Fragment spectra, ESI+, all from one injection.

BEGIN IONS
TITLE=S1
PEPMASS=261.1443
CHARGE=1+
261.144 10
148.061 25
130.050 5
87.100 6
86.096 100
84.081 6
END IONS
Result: [M+H]+ of Leu-Glu (C11H20N2O5); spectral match. CC(C)CC(N)C(=O)NC(CCC(=O)O)C(=O)O Ambiguous: Isoleucylglutamate (CCC(C)C(N)C(=O)NC(CCC(=O)O)C(=O)O) fits too. Compound class: Carboxylic acids and derivatives. Elutes at 22 s.
Peak formulas, by exact mass: 261.144 = C11H21N2O5+ precursor; 148.061 = C5H10NO4+; 130.050 = C5H8NO3+; 86.096 = C5H12N+; 84.081 = C5H10N+

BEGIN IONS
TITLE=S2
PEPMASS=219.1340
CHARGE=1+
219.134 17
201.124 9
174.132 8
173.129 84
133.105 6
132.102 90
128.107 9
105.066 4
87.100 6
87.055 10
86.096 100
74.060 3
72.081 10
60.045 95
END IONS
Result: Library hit: Serylleucine; C9H18N2O4; [M+H]+; NC(CO)C(=O)NC(CC(C)C)C(=O)O. The spectrum does not separate it from Ser-Ile (CCC(C)C(NC(=O)C(N)CO)C(=O)O). (Organic acids and derivatives / Carboxylic acids and derivatives). Elutes at 29 s.
Peak formulas, by exact mass: 219.134 = C9H19N2O4+ precursor; 201.124 = C9H17N2O3+; 173.129 = C8H17N2O2+; 132.102 = C6H14NO2+; 128.107 = C7H14NO+; 105.066 = C3H9N2O2+; 87.055 = C3H7N2O+; 86.096 = C5H12N+; 74.060 = C3H8NO+; 72.081 = C4H10N+; 60.045 = C2H6NO+

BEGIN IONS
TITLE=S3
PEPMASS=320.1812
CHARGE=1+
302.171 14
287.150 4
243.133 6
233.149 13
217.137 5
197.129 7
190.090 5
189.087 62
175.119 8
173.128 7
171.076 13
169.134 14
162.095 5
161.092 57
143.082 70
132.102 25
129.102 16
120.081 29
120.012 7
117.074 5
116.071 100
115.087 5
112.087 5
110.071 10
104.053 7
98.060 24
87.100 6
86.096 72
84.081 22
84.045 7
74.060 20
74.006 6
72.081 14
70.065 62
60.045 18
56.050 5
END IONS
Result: Ion C13H26N3O6+, likely [M+H]+ of C13H25N3O6; structure open. Likely class: Carboxylic acids and derivatives. Elutes at 42 s.
Chance of each structure for C13H25N3O6 [M+H]+: Ser-Thr-Ile, CCC(C)C(NC(=O)C(NC(=O)C(N)CO)C(C)O)C(=O)O: 11%; Ser-Thr-Leu, CC(C)CC(NC(=O)C(NC(=O)C(N)CO)C(C)O)C(=O)O: 9%; none of these: 80%
Peak formulas, by exact mass: 302.171 = C13H24N3O5+; 243.133 = C11H19N2O4+; 233.149 = C10H21N2O4+; 197.129 = C10H17N2O2+; 189.087 = C7H13N2O4+; 173.128 = C8H17N2O2+; 171.076 = C7H11N2O3+; 169.134 = C9H17N2O+; 161.092 = C6H13N2O3+; 143.082 = C6H11N2O2+; 132.102 = C6H14NO2+; 129.102 = C6H13N2O+; 120.081 = C8H10N+; 116.071 = C5H10NO2+; 115.087 = C5H11N2O+; 112.087 = C5H10N3+; 110.071 = C5H8N3+; 98.060 = C5H8NO+; 86.096 = C5H12N+; 84.081 = C5H10N+; 84.045 = C4H6NO+; 74.060 = C3H8NO+; 72.081 = C4H10N+; 70.065 = C4H8N+; 60.045 = C2H6NO+; 56.050 = C3H6N+

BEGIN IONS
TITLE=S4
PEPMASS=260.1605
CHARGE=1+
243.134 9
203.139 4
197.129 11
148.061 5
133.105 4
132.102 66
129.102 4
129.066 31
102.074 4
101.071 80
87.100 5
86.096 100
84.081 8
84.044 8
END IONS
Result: Ion C11H22N3O4+, likely [M+H]+ of C11H21N3O4; structure open. Likely class: Carboxylic acids and derivatives. Elutes at 43 s.
Peak formulas, by exact mass: 243.134 = C11H19N2O4+; 203.139 = C9H19N2O3+; 197.129 = C10H17N2O2+; 148.061 = C5H10NO4+; 132.102 = C6H14NO2+; 129.066 = C5H9N2O2+; 101.071 = C4H9N2O+; 86.096 = C5H12N+; 84.081 = C5H10N+; 84.044 = C4H6NO+

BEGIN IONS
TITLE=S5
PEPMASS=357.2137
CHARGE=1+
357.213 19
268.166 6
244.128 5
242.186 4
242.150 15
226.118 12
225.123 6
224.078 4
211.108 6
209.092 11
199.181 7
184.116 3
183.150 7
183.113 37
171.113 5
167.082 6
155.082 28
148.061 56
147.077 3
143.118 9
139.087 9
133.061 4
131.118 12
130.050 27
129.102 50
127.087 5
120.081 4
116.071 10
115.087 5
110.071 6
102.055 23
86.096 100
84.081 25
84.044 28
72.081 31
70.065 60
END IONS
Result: Ion C16H29N4O5+, likely [M+H]+ of C16H28N4O5; structure open. Elutes at 44 s.
Peak formulas, by exact mass: 357.213 = C16H29N4O5+ precursor; 268.166 = C13H22N3O3+; 242.150 = C11H20N3O3+; 226.118 = C10H16N3O3+; 225.123 = C11H17N2O3+; 211.108 = C10H15N2O3+; 209.092 = C10H13N2O3+; 199.181 = C11H23N2O+; 183.150 = C10H19N2O+; 183.113 = C9H15N2O2+; 171.113 = C8H15N2O2+; 167.082 = C8H11N2O2+; 155.082 = C7H11N2O2+; 148.061 = C5H10NO4+; 143.118 = C7H15N2O+; 139.087 = C7H11N2O+; 133.061 = C4H9N2O3+; 131.118 = C6H15N2O+; 130.050 = C5H8NO3+; 129.102 = C6H13N2O+; 127.087 = C6H11N2O+; 120.081 = C8H10N+; 116.071 = C5H10NO2+; 115.087 = C5H11N2O+; 110.071 = C5H8N3+; 102.055 = C4H8NO2+; 86.096 = C5H12N+; 84.081 = C5H10N+; 84.044 = C4H6NO+; 72.081 = C4H10N+; 70.065 = C4H8N+

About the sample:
Source: Paraprevotella clara
Mass spectrometer: Q Exactive
Preparation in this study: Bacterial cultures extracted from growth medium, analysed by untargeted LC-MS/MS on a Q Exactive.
Sample: strain: G000436895 | Paraprevotella clara DSM 19731; treatment: no bile acids (control); material: bacterial culture; time: 72 h
Title: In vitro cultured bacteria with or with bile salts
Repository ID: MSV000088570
